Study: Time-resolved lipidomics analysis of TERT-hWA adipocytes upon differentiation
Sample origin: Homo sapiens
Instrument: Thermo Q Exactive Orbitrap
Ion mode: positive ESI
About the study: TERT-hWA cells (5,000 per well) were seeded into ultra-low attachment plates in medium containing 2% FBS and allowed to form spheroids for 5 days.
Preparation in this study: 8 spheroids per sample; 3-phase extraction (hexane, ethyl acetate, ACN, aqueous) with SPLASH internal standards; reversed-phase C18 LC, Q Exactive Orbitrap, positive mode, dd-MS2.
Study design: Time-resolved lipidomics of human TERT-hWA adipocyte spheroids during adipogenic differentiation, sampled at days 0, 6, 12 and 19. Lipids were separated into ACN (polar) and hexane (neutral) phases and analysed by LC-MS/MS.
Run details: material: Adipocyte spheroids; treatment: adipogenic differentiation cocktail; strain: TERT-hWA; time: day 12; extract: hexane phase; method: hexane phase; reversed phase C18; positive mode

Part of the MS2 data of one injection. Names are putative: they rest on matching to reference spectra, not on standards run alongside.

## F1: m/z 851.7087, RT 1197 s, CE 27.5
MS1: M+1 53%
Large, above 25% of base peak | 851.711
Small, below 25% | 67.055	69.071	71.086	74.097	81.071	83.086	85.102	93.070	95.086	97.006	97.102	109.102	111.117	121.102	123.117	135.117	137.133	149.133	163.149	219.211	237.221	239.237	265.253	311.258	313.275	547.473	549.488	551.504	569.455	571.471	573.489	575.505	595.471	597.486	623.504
C53H96NaO6+; most likely C53H96O6 as [M+Na]+. No structure assigned.
Assigned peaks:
851.711 = C53H96NaO6+ (precursor)
623.504 = C39H68NaO4+
597.486 = C37H66NaO4+
595.471 = C37H64NaO4+
571.471 = C35H64NaO4+
569.455 = C35H62NaO4+
313.275 = C19H37O3+
311.258 = C17H36NaO3+
265.253 = C18H33O+
239.237 = C16H31O+
237.221 = C16H29O+
219.211 = C16H27+
163.149 = C12H19+
149.133 = C11H17+
137.133 = C10H17+
135.117 = C10H15+
123.117 = C9H15+
121.102 = C9H13+
111.117 = C8H15+
109.102 = C8H13+
97.102 = C7H13+
95.086 = C7H11+
93.070 = C7H9+
85.102 = C6H13+
83.086 = C6H11+
81.071 = C6H9+
71.086 = C5H11+
69.071 = C5H9+
67.055 = C5H7+

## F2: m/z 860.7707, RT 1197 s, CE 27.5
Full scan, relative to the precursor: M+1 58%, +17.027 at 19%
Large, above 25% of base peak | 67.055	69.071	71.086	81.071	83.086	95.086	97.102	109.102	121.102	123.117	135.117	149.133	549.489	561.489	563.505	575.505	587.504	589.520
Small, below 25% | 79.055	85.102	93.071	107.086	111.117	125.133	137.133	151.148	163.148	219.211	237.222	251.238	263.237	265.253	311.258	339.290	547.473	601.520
triacylglycerol; TG 51:3; C54H98O6; [M+NH4]+. Only the total of carbons and double bonds is known.
Assigned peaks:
601.520 = C39H69O4+
589.520 = C38H69O4+
587.504 = C38H67O4+
575.505 = C37H67O4+
563.505 = C36H67O4+
561.489 = C36H65O4+
549.489 = C35H65O4+
547.473 = C35H63O4+
339.290 = C21H39O3+
311.258 = C19H35O3+
265.253 = C18H33O+
263.237 = C18H31O+
251.238 = C17H31O+
237.222 = C16H29O+
219.211 = C16H27+
163.148 = C12H19+
151.148 = C11H19+
149.133 = C11H17+
137.133 = C10H17+
135.117 = C10H15+
125.133 = C9H17+
123.117 = C9H15+
121.102 = C9H13+
111.117 = C8H15+
109.102 = C8H13+
107.086 = C8H11+
97.102 = C7H13+
95.086 = C7H11+
93.071 = C7H9+
85.102 = C6H13+
83.086 = C6H11+
81.071 = C6H9+
79.055 = C6H7+
71.086 = C5H11+
69.071 = C5H9+
67.055 = C5H7+

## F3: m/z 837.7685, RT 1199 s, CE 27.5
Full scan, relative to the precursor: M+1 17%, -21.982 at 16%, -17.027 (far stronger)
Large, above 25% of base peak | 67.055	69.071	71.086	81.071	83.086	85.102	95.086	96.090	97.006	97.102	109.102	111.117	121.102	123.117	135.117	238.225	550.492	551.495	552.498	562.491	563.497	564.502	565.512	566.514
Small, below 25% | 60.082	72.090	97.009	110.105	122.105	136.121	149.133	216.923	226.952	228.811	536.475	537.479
Ion formula C51H101N2O6+; adduct and structure open. Another ion of the same compound would help confirm this.
Assigned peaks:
566.514 = C35H68NO4+
564.502 = C35H66NO4+
149.133 = C11H17+
135.117 = C10H15+
123.117 = C9H15+
121.102 = C9H13+
111.117 = C8H15+
109.102 = C8H13+
97.102 = C7H13+
95.086 = C7H11+
85.102 = C6H13+
83.086 = C6H11+
81.071 = C6H9+
71.086 = C5H11+
69.071 = C5H9+
67.055 = C5H7+
60.082 = C3H10N+

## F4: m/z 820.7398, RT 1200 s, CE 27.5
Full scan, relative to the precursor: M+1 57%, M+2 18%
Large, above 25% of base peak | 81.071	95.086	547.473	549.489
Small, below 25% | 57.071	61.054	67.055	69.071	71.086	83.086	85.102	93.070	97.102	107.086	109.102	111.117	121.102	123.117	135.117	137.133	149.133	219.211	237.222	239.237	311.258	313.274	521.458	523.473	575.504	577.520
Lipid: TG 48:2 (C51H94O6, [M+NH4]+). Sum composition; the individual chains are not resolved.
Assigned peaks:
577.520 = C37H69O4+
575.504 = C37H67O4+
549.489 = C35H65O4+
547.473 = C35H63O4+
521.458 = C33H61O4+
239.237 = C16H31O+
237.222 = C16H29O+
219.211 = C16H27+
149.133 = C11H17+
137.133 = C10H17+
135.117 = C10H15+
123.117 = C9H15+
121.102 = C9H13+
111.117 = C8H15+
109.102 = C8H13+
107.086 = C8H11+
97.102 = C7H13+
95.086 = C7H11+
93.070 = C7H9+
85.102 = C6H13+
83.086 = C6H11+
81.071 = C6H9+
71.086 = C5H11+
69.071 = C5H9+
67.055 = C5H7+
57.071 = C4H9+

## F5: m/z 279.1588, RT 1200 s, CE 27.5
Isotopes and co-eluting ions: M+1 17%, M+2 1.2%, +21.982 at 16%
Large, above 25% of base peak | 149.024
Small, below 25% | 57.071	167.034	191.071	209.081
C16H23O4+; most likely C16H22O4 as [M+H]+. No structure assigned.
Candidates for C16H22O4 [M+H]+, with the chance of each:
2-O-pentan-2-yl 1-O-propyl benzene-1,2-dicarboxylate, CCCOC(=O)c1ccccc1C(=O)OC(C)CCC (0.06)
Dibutyl phthalate, CCCCOC(=O)c1ccccc1C(=O)OCCCC (0.04)
Diisobutyl phthalate, CC(C)COC(=O)c1ccccc1C(=O)OCC(C)C (0.03)
none of these (0.87)
Assigned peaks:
209.081 = C11H13O4+ (loss of C5H10)
191.071 = C11H11O3+ (loss of C5H12O)
167.034 = C8H7O4+
149.024 = C8H5O3+
57.071 = C4H9+

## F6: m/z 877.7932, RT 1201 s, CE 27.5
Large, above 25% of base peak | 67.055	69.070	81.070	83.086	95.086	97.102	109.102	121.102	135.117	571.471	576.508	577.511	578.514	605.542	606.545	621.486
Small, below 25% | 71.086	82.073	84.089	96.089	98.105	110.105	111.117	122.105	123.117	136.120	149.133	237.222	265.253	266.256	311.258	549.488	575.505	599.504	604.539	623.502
Ion formula C54H105N2O6+; adduct and structure open. Another ion of the same compound would help confirm this.
Assigned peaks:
623.502 = C36H67N2O6+
606.545 = C38H72NO4+
605.542 = C38H71NO4+•
599.504 = C34H67N2O6+
577.511 = C36H67NO4+•
571.471 = C32H63N2O6+
311.258 = C19H35O3+
265.253 = C18H33O+
237.222 = C16H29O+
149.133 = C11H17+
135.117 = C10H15+
123.117 = C9H15+
121.102 = C9H13+
111.117 = C8H15+
109.102 = C8H13+
97.102 = C7H13+
95.086 = C7H11+
83.086 = C6H11+
81.070 = C6H9+
71.086 = C5H11+
69.070 = C5H9+
67.055 = C5H7+

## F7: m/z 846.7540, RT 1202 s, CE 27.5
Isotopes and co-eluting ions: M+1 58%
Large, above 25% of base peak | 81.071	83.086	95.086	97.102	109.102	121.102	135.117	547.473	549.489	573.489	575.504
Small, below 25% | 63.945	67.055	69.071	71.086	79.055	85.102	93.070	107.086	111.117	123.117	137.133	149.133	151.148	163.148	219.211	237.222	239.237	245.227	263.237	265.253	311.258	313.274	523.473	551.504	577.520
Lipid: TG 50:3 (C53H96O6, [M+NH4]+).
Assigned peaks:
575.504 = C37H67O4+
573.489 = C37H65O4+
551.504 = C35H67O4+
549.489 = C35H65O4+
547.473 = C35H63O4+
523.473 = C33H63O4+
313.274 = C19H37O3+
311.258 = C19H35O3+
265.253 = C18H33O+
263.237 = C18H31O+
245.227 = C18H29+
239.237 = C16H31O+
237.222 = C16H29O+
219.211 = C16H27+
163.148 = C12H19+
151.148 = C11H19+
149.133 = C11H17+
137.133 = C10H17+
135.117 = C10H15+
123.117 = C9H15+
121.102 = C9H13+
111.117 = C8H15+
109.102 = C8H13+
107.086 = C8H11+
97.102 = C7H13+
95.086 = C7H11+
93.070 = C7H9+
85.102 = C6H13+
83.086 = C6H11+
81.071 = C6H9+
79.055 = C6H7+
71.086 = C5H11+
69.071 = C5H9+
67.055 = C5H7+

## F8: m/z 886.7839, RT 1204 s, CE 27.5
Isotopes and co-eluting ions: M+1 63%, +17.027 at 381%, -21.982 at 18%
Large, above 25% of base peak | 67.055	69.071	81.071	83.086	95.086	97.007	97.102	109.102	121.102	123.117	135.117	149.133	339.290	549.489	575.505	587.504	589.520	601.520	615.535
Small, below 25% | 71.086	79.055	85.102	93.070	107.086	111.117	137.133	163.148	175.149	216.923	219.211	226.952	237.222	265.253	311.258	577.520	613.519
Lipid: TG 53:4 (C56H100O6, [M+NH4]+).
Assigned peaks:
615.535 = C40H71O4+
613.519 = C40H69O4+
601.520 = C39H69O4+
589.520 = C38H69O4+
587.504 = C38H67O4+
577.520 = C37H69O4+
575.505 = C37H67O4+
549.489 = C35H65O4+
339.290 = C21H39O3+
311.258 = C19H35O3+
265.253 = C18H33O+
237.222 = C16H29O+
219.211 = C16H27+
175.149 = C13H19+
163.148 = C12H19+
149.133 = C11H17+
137.133 = C10H17+
135.117 = C10H15+
123.117 = C9H15+
121.102 = C9H13+
111.117 = C8H15+
109.102 = C8H13+
107.086 = C8H11+
97.102 = C7H13+
95.086 = C7H11+
93.070 = C7H9+
85.102 = C6H13+
83.086 = C6H11+
81.071 = C6H9+
79.055 = C6H7+
71.086 = C5H11+
69.071 = C5H9+
67.055 = C5H7+

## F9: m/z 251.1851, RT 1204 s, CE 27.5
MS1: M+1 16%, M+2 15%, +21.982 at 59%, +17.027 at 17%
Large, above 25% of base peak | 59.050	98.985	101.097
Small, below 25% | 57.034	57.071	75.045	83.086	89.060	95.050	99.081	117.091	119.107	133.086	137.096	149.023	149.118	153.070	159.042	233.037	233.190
C12H27O5+; most likely C12H26O5 as [M+H]+. No structure assigned. Class: Organooxygen compounds.
Candidates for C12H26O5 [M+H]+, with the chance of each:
Tetrapropylene glycol, CC(O)COC(C)COC(C)COC(C)CO (0.31)
1-[2-[2-(2-hydroxypropoxy)propoxy]propoxy]propan-2-ol, CC(O)COCC(C)OCC(C)OCC(C)O (0.06)
3-[3-[3-(3-hydroxypropoxy)propoxy]propoxy]propan-1-ol, OCCCOCCCOCCCOCCCO (0.05)
CC(O)COC(C)COCC(C)OCC(C)O (0.03)
none of these (0.55)
Assigned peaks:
133.086 = C6H13O3+
117.091 = C6H13O2+
101.097 = C6H13O+
95.050 = C6H7O+
89.060 = C4H9O2+
83.086 = C6H11+
75.045 = C3H7O2+
59.050 = C3H7O+
57.034 = C3H5O+

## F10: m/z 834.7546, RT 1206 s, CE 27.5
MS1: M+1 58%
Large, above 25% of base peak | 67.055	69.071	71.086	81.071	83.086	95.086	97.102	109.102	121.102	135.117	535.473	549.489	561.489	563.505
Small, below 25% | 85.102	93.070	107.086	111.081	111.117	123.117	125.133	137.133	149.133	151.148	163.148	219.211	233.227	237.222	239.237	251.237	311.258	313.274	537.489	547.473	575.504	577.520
triacylglycerol; TG 49:2; C52H96O6; [M+NH4]+.
Assigned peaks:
577.520 = C37H69O4+
575.504 = C37H67O4+
563.505 = C36H67O4+
561.489 = C36H65O4+
549.489 = C35H65O4+
547.473 = C35H63O4+
537.489 = C34H65O4+
535.473 = C34H63O4+
313.274 = C19H37O3+
311.258 = C19H35O3+
251.237 = C17H31O+
239.237 = C16H31O+
237.222 = C16H29O+
233.227 = C17H29+
219.211 = C16H27+
163.148 = C12H19+
151.148 = C11H19+
149.133 = C11H17+
137.133 = C10H17+
135.117 = C10H15+
125.133 = C9H17+
123.117 = C9H15+
121.102 = C9H13+
111.117 = C8H15+
111.081 = C7H11O+
109.102 = C8H13+
107.086 = C8H11+
97.102 = C7H13+
95.086 = C7H11+
93.070 = C7H9+
85.102 = C6H13+
83.086 = C6H11+
81.071 = C6H9+
71.086 = C5H11+
69.071 = C5H9+
67.055 = C5H7+

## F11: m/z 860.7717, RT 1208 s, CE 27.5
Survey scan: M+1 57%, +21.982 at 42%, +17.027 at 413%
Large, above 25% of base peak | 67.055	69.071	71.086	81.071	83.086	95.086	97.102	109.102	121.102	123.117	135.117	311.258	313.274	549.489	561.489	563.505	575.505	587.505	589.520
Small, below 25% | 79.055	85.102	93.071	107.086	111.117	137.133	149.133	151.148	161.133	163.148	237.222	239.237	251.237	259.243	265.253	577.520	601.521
[M+NH4]+ of TG 51:3, C54H98O6 (rule-based lipid annotation).
Assigned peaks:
601.521 = C39H69O4+
589.520 = C38H69O4+
587.505 = C38H67O4+
577.520 = C37H69O4+
575.505 = C37H67O4+
563.505 = C36H67O4+
561.489 = C36H65O4+
549.489 = C35H65O4+
313.274 = C19H37O3+
311.258 = C19H35O3+
265.253 = C18H33O+
259.243 = C19H31+
251.237 = C17H31O+
239.237 = C16H31O+
237.222 = C16H29O+
163.148 = C12H19+
161.133 = C12H17+
151.148 = C11H19+
149.133 = C11H17+
137.133 = C10H17+
135.117 = C10H15+
123.117 = C9H15+
121.102 = C9H13+
111.117 = C8H15+
109.102 = C8H13+
107.086 = C8H11+
97.102 = C7H13+
95.086 = C7H11+
93.071 = C7H9+
85.102 = C6H13+
83.086 = C6H11+
81.071 = C6H9+
79.055 = C6H7+
71.086 = C5H11+
69.071 = C5H9+
67.055 = C5H7+

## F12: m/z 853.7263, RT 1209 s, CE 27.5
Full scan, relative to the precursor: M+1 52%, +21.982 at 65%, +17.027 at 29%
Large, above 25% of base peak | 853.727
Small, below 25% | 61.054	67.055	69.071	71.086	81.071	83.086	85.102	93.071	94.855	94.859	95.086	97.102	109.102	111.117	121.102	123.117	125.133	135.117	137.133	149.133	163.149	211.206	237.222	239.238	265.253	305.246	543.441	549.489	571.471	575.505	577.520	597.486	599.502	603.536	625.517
C53H98NaO6+; most likely C53H98O6 as [M+Na]+. No structure assigned. Class: Glycerolipids.
Assigned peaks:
853.727 = C53H98NaO6+ (precursor)
625.517 = C39H70NaO4+
599.502 = C37H68NaO4+
597.486 = C37H66NaO4+
571.471 = C35H64NaO4+
305.246 = C18H34NaO2+
265.253 = C18H33O+
239.238 = C16H31O+
237.222 = C16H29O+
211.206 = C14H27O+
163.149 = C12H19+
149.133 = C11H17+
137.133 = C10H17+
135.117 = C10H15+
123.117 = C9H15+
121.102 = C9H13+
111.117 = C8H15+
109.102 = C8H13+
97.102 = C7H13+
95.086 = C7H11+
85.102 = C6H13+
83.086 = C6H11+
81.071 = C6H9+
71.086 = C5H11+
69.071 = C5H9+
67.055 = C5H7+

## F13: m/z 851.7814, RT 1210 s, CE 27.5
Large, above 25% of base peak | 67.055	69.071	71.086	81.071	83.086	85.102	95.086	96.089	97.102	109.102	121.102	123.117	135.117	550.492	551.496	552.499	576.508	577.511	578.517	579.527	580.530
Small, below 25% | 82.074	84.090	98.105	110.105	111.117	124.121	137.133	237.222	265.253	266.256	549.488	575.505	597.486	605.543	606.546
Ion formula C52H103N2O6+; adduct and structure open. Another ion of the same compound would help confirm this.
Assigned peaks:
606.546 = C38H72NO4+
605.543 = C38H71NO4+•
597.486 = C34H65N2O6+
580.530 = C36H70NO4+
578.517 = C36H68NO4+
577.511 = C36H67NO4+•
575.505 = C32H67N2O6+
552.499 = C34H66NO4+
265.253 = C18H33O+
237.222 = C16H29O+
137.133 = C10H17+
135.117 = C10H15+
123.117 = C9H15+
121.102 = C9H13+
111.117 = C8H15+
109.102 = C8H13+
97.102 = C7H13+
95.086 = C7H11+
85.102 = C6H13+
83.086 = C6H11+
81.071 = C6H9+
71.086 = C5H11+
69.071 = C5H9+
67.055 = C5H7+

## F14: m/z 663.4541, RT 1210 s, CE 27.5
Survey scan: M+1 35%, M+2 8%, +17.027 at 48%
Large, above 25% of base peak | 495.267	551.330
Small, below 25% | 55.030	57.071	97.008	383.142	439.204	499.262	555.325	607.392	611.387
Neutral formula C42H63O4P ([M+H]+); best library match Tris(2,4-di-tert-butylphenyl)phosphate, SMILES CC(C)(C)c1ccc(OP(=O)(Oc2ccc(C(C)(C)C)cc2C(C)(C)C)Oc2ccc(C(C)(C)C)cc2C(C)(C)C)c(C(C)(C)C)c1.
Assigned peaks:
607.392 = C38H56O4P+ (loss of C4H8)
551.330 = C34H48O4P+
495.267 = C30H40O4P+
439.204 = C26H32O4P+
383.142 = C22H24O4P+

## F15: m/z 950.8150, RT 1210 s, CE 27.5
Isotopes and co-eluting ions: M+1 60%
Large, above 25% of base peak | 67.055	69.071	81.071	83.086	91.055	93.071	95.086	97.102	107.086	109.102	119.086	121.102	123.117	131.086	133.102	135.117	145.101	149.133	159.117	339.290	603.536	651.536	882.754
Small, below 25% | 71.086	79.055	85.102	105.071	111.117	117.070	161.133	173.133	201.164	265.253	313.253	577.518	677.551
Ion formula C61H108NO6+; adduct and structure open. Class: Glycerolipids.
Assigned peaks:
882.754 = C56H100NO6+ (loss of C5H8)
677.551 = C45H73O4+
651.536 = C43H71O4+
603.536 = C39H71O4+
339.290 = C21H39O3+
313.253 = C22H33O+
265.253 = C18H33O+
201.164 = C15H21+
173.133 = C13H17+
161.133 = C12H17+
159.117 = C12H15+
149.133 = C11H17+
145.101 = C11H13+
135.117 = C10H15+
133.102 = C10H13+
131.086 = C10H11+
123.117 = C9H15+
121.102 = C9H13+
119.086 = C9H11+
117.070 = C9H9+
111.117 = C8H15+
109.102 = C8H13+
107.086 = C8H11+
105.071 = C8H9+
97.102 = C7H13+
95.086 = C7H11+
93.071 = C7H9+
91.055 = C7H7+
85.102 = C6H13+
83.086 = C6H11+
81.071 = C6H9+
79.055 = C6H7+
71.086 = C5H11+
69.071 = C5H9+
67.055 = C5H7+

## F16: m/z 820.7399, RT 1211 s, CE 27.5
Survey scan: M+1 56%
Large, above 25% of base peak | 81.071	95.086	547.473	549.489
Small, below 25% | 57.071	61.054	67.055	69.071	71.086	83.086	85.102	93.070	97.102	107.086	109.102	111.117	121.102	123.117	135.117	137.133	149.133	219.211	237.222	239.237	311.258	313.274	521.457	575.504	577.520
triacylglycerol; TG 48:2; C51H94O6; [M+NH4]+.
Assigned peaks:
577.520 = C37H69O4+
575.504 = C37H67O4+
549.489 = C35H65O4+
547.473 = C35H63O4+
521.457 = C33H61O4+
239.237 = C16H31O+
237.222 = C16H29O+
219.211 = C16H27+
149.133 = C11H17+
137.133 = C10H17+
135.117 = C10H15+
123.117 = C9H15+
121.102 = C9H13+
111.117 = C8H15+
109.102 = C8H13+
97.102 = C7H13+
95.086 = C7H11+
93.070 = C7H9+
85.102 = C6H13+
83.086 = C6H11+
81.071 = C6H9+
71.086 = C5H11+
69.071 = C5H9+
67.055 = C5H7+
57.071 = C4H9+

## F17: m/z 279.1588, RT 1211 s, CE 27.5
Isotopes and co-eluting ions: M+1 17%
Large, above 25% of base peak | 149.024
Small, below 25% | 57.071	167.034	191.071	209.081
C16H23O4+; most likely C16H22O4 as [M+H]+. No structure assigned. Class: Benzene and substituted derivatives.
Candidates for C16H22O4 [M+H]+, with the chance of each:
2-O-pentan-2-yl 1-O-propyl benzene-1,2-dicarboxylate, CCCOC(=O)c1ccccc1C(=O)OC(C)CCC (0.06)
Dibutyl phthalate, CCCCOC(=O)c1ccccc1C(=O)OCCCC (0.04)
Diisobutyl phthalate, CC(C)COC(=O)c1ccccc1C(=O)OCC(C)C (0.03)
none of these (0.87)
Assigned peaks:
209.081 = C11H13O4+ (loss of C5H10)
191.071 = C11H11O3+ (loss of C5H12O)
167.034 = C8H7O4+
149.024 = C8H5O3+
57.071 = C4H9+

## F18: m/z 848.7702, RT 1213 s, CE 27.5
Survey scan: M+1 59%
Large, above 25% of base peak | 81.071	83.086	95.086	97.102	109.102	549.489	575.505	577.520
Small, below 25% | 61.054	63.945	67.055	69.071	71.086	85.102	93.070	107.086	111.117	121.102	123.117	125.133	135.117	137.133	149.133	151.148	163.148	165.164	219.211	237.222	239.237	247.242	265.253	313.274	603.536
triacylglycerol; TG 50:2; C53H98O6; [M+NH4]+.
Assigned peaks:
603.536 = C39H71O4+
577.520 = C37H69O4+
575.505 = C37H67O4+
549.489 = C35H65O4+
265.253 = C18H33O+
247.242 = C18H31+
239.237 = C16H31O+
237.222 = C16H29O+
219.211 = C16H27+
163.148 = C12H19+
151.148 = C11H19+
149.133 = C11H17+
137.133 = C10H17+
135.117 = C10H15+
125.133 = C9H17+
123.117 = C9H15+
121.102 = C9H13+
111.117 = C8H15+
109.102 = C8H13+
107.086 = C8H11+
97.102 = C7H13+
95.086 = C7H11+
93.070 = C7H9+
85.102 = C6H13+
83.086 = C6H11+
81.071 = C6H9+
71.086 = C5H11+
69.071 = C5H9+
67.055 = C5H7+
